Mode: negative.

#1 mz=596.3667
moz = 88.0403 i = 37, moz = 129.0669 i = 63 ion = C5H9N2O2-, moz = 151.0877 i = 102 ion = C8H11N2O-, moz = 168.1143 i = 54 ion = C8H14N3O-, moz = 186.1249 i = 41 ion = C8H16N3O2-, moz = 225.1361 i = 33, moz = 243.1461 i = 31, moz = 281.1620 i = 329 ion = C13H21N4O3-, moz = 293.2124 i = 44 ion = C18H29O3-, moz = 299.1726 i = 583 ion = C13H23N4O4-, moz = 313.1883 i = 42 ion = C14H25N4O4-, moz = 368.1938 i = 129 ion = C16H26N5O5-, moz = 424.2206 i = 39, moz = 427.2926 i = 122 ion = C21H39N4O5- (C8H11NO3 lost), moz = 536.3008 i = 34, moz = 552.3408 i = 999 ion = C27H46N5O7- (C2H4O lost), moz = 566.3560 i = 55 ion = C28H48N5O7- (CH2O lost), moz = 596.3696 i = 776 ion = precursor
Call: Composition C29H50N5O8-; not identified further. Estimated probability 0.99.

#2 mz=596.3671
moz = 88.0405 i = 64 ion = C3H6NO2-, moz = 129.0672 i = 97 ion = C5H9N2O2-, moz = 151.0880 i = 142 ion = C8H11N2O-, moz = 168.1146 i = 115 ion = C8H14N3O-, moz = 186.1249 i = 55 ion = C8H16N3O2-, moz = 225.1362 i = 53 ion = C10H17N4O2-, moz = 257.1261 i = 34, moz = 281.1622 i = 282 ion = C13H21N4O3-, moz = 293.2126 i = 65 ion = C18H29O3-, moz = 299.1728 i = 790 ion = C13H23N4O4-, moz = 313.1887 i = 56 ion = C14H25N4O4-, moz = 325.1892 i = 33, moz = 368.1941 i = 138 ion = C16H26N5O5-, moz = 424.2201 i = 38, moz = 427.2929 i = 127 ion = C21H39N4O5- (C8H11NO3 lost), moz = 536.2994 i = 41 ion = C27H42N3O8- (C2H8N2 lost), moz = 552.3410 i = 999 ion = C27H46N5O7- (C2H4O lost), moz = 596.3693 i = 567 ion = precursor
Call: Ion C29H50N5O8-, likely [M-H]- of C29H51N5O8; structure open. Estimated probability 0.98.

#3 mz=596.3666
moz = 88.0404 i = 34, moz = 129.0669 i = 64 ion = C5H9N2O2-, moz = 151.0876 i = 101 ion = C8H11N2O-, moz = 168.1141 i = 58 ion = C8H14N3O-, moz = 186.1245 i = 38, moz = 225.1359 i = 32, moz = 281.1620 i = 323 ion = C13H21N4O3-, moz = 293.2126 i = 54 ion = C18H29O3-, moz = 299.1725 i = 616 ion = C13H23N4O4-, moz = 313.1879 i = 45, moz = 368.1937 i = 123 ion = C16H26N5O5-, moz = 424.2204 i = 41 ion = C19H30N5O6- (C10H20O2 lost), moz = 427.2927 i = 125 ion = C21H39N4O5- (C8H11NO3 lost), moz = 536.3008 i = 47, moz = 552.3408 i = 999 ion = C27H46N5O7- (C2H4O lost), moz = 566.3573 i = 44 ion = C28H48N5O7- (CH2O lost), moz = 596.3690 i = 775 ion = precursor
Call: Ion C29H50N5O8-, likely [M-H]- of C29H51N5O8; structure open. Estimated probability 0.98.

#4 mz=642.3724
moz = 281.1622 i = 262 ion = C13H21N4O3-, moz = 299.1729 i = 389 ion = C13H23N4O4-, moz = 375.1715 i = 270, moz = 552.3412 i = 734 ion = C27H46N5O7- (C3H6O3 lost), moz = 596.3672 i = 999 ion = C29H50N5O8- (CH2O2 lost)
Call: Composition C30H52N5O10-; not identified further. Estimated probability 0.97.

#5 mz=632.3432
moz = 129.0671 i = 103 ion = C5H9N2O2-, moz = 151.0876 i = 139 ion = C8H11N2O-, moz = 281.1619 i = 417 ion = C13H21N4O3-, moz = 299.1725 i = 599 ion = C13H23N4O4-, moz = 368.1935 i = 131 ion = C16H26N5O5-, moz = 427.2923 i = 177 ion = C21H39N4O5-, moz = 552.3405 i = 897 ion = C27H46N5O7- (C2H5ClO lost), moz = 566.3558 i = 144 ion = C28H48N5O7- (CH3ClO lost), moz = 596.3668 i = 600 ion = C29H50N5O8- (HCl lost), moz = 632.3430 i = 999 ion = precursor
Call: Ion C29H51ClN5O8-, likely [M+Cl]- of C29H51N5O8; structure open. Estimated probability 0.91.

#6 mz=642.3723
moz = 281.1618 i = 289 ion = C13H21N4O3-, moz = 299.1724 i = 461 ion = C13H23N4O4-, moz = 375.1705 i = 376, moz = 552.3407 i = 724 ion = C27H46N5O7- (C3H6O3 lost), moz = 596.3666 i = 999 ion = C29H50N5O8- (CH2O2 lost)
Call: Composition C30H52N5O10-; not identified further. Estimated probability 0.97.

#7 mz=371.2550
moz = 130.0871 i = 170 ion = C6H12NO2-, moz = 143.1187 i = 300 ion = C7H15N2O-, moz = 199.1449 i = 67 ion = C10H19N2O2- (C9H16O3 lost), moz = 229.1190 i = 41 ion = C10H17N2O4- (C9H18O lost), moz = 243.1348 i = 158 ion = C11H19N2O4- (C8H16O lost), moz = 371.2550 i = 999 ion = precursor
Call: Ion C19H35N2O5-, likely [M-H]- of C19H36N2O5; structure open. Class: Carboxylic acids and derivatives. Estimated probability 0.90.

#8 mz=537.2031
moz = 280.0979 i = 371 ion = C17H14NO3-, moz = 505.1772 i = 247 ion = C31H25N2O5- (CH4O lost), moz = 519.1929 i = 114 ion = C32H27N2O5- (H2O lost), moz = 537.2024 i = 999 ion = precursor
Call: Composition C32H29N2O6-; not identified further. Estimated probability 0.98.

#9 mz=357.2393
moz = 88.0403 i = 346 ion = C3H6NO2-, moz = 101.0721 i = 144 ion = C4H9N2O-, moz = 187.0724 i = 87 ion = C7H11N2O4- (C11H22O lost), moz = 201.0883 i = 180 ion = C8H13N2O4- (C10H20O lost), moz = 357.2392 i = 999 ion = precursor
Call: Ion C18H33N2O5-, likely [M-H]- of C18H34N2O5; structure open. Estimated probability 0.98.
Possible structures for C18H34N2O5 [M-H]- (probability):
  CCCCCCCCCC(O)CC(=O)NC(C)C(=O)NC(C)C(=O)O (in silico) (0.10)
  something else (0.90)

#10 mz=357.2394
moz = 88.0403 i = 346 ion = C3H6NO2-, moz = 101.0721 i = 144 ion = C4H9N2O-, moz = 201.0883 i = 209 ion = C8H13N2O4- (C10H20O lost), moz = 357.2388 i = 999 ion = precursor
Call: Ion C18H33N2O5-, likely [M-H]- of C18H34N2O5; structure open. Class: Carboxylic acids and derivatives. Estimated probability 0.98.
Possible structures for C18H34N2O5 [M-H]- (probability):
  CCCCCCCCCC(O)CC(=O)NC(C)C(=O)NC(C)C(=O)O (in silico) (0.10)
  something else (0.90)

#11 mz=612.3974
moz = 88.0403 i = 87 ion = C3H6NO2-, moz = 98.0247 i = 14 ion = C4H4NO2-, moz = 115.0516 i = 12 ion = C4H7N2O2-, moz = 115.0877 i = 16 ion = C5H11N2O-, moz = 154.0991 i = 15 ion = C7H12N3O-, moz = 159.0776 i = 34 ion = C6H11N2O3-, moz = 172.1094 i = 25 ion = C7H14N3O2-, moz = 196.1093 i = 91 ion = C9H14N3O2-, moz = 210.1248 i = 12 ion = C10H16N3O2-, moz = 214.1200 i = 50 ion = C9H16N3O3-, moz = 228.1718 i = 17 ion = C11H22N3O2-, moz = 327.2406 i = 22 ion = C16H31N4O3-, moz = 371.2307 i = 13 ion = C17H31N4O5-, moz = 470.2619 i = 71 ion = C21H36N5O7- (C9H18O lost), moz = 566.3564 i = 12 ion = C28H48N5O7- (C2H6O lost), moz = 612.3982 i = 999 ion = precursor
Call: Ion C30H54N5O8-, likely [M-H]- of C30H55N5O8; structure open. Estimated probability 0.97.
Possible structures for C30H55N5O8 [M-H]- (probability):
  CCCCCCC(C)C(O)CC(=O)NCC(=O)NC(C(=O)NC(CC(C)C)C(=O)NC(C)C(=O)NC(C)C(=O)O)C(C)C (in silico) (0.16)
  CCCCCCCCC(O)CC(=O)NCC(=O)NC(C(=O)NC(CC(C)C)C(=O)NC(C)C(=O)NC(C)C(=O)O)C(C)C (in silico) (0.03)
  something else (0.81)

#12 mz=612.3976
moz = 88.0404 i = 106 ion = C3H6NO2-, moz = 115.0879 i = 19 ion = C5H11N2O-, moz = 154.0984 i = 18 ion = C7H12N3O-, moz = 159.0776 i = 43 ion = C6H11N2O3-, moz = 172.1093 i = 27 ion = C7H14N3O2-, moz = 196.1093 i = 108 ion = C9H14N3O2-, moz = 210.1249 i = 20 ion = C10H16N3O2-, moz = 214.1200 i = 57 ion = C9H16N3O3-, moz = 228.1720 i = 22 ion = C11H22N3O2-, moz = 327.2407 i = 23 ion = C16H31N4O3-, moz = 470.2617 i = 66 ion = C21H36N5O7- (C9H18O lost), moz = 566.3560 i = 27 ion = C28H48N5O7- (C2H6O lost), moz = 612.3983 i = 999 ion = precursor
Call: Ion C30H54N5O8-, likely [M-H]- of C30H55N5O8; structure open. Estimated probability 0.97.
Possible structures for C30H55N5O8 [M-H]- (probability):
  CCCCCCC(C)C(O)CC(=O)NCC(=O)NC(C(=O)NC(CC(C)C)C(=O)NC(C)C(=O)NC(C)C(=O)O)C(C)C (in silico) (0.16)
  CCCCCCCCC(O)CC(=O)NCC(=O)NC(C(=O)NC(CC(C)C)C(=O)NC(C)C(=O)NC(C)C(=O)O)C(C)C (in silico) (0.03)
  something else (0.81)
